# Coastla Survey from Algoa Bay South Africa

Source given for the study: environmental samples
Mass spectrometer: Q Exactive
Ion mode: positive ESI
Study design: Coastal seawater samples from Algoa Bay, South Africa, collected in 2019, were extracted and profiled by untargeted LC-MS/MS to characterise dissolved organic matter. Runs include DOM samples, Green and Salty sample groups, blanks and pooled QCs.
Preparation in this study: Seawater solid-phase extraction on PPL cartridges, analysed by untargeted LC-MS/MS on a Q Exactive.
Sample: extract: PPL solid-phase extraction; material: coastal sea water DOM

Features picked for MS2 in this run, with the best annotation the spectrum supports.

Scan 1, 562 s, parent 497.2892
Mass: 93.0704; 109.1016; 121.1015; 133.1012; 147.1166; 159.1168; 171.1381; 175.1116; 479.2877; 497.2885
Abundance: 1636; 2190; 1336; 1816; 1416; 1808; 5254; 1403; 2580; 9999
annotation: C7H9+; C8H13+; -; -; C11H15+; -; C10H19O2+; C12H15O+; -; precursor
Best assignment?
Composition C30H41O6+; not identified further. Confidence 1.00.

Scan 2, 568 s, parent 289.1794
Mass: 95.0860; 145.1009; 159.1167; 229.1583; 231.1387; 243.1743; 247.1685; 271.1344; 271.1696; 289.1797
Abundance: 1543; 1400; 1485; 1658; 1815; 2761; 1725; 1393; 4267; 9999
annotation: C7H11+; -; -; C16H21O+; C15H19O2+; C17H23O+; -; -; C18H23O2+; precursor
Which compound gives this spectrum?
Composition C18H25O3+; not identified further. Confidence 0.98.

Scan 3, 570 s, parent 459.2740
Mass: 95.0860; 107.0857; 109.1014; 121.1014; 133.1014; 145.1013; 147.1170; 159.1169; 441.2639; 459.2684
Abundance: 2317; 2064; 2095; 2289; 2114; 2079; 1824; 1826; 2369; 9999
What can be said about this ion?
No confident match or formula.

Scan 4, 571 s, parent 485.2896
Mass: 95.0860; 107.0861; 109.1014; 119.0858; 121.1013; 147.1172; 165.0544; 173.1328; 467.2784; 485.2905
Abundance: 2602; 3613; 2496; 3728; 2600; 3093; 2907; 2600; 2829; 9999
annotation: C7H11+; C8H11+; C8H13+; C9H11+; -; C11H15+; C9H9O3+; C13H17+; -; precursor
Best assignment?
Composition C29H41O6+; not identified further. Confidence 0.93.

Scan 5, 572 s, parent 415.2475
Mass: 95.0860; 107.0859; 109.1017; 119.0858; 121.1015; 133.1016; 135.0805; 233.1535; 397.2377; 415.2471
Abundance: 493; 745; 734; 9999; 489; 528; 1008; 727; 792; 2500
annotation: C7H11+; C8H11+; C8H13+; C9H11+; -; -; -; C15H21O2+; C25H33O4+; precursor
What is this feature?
Composition C25H35O5+; not identified further. Confidence 1.00.
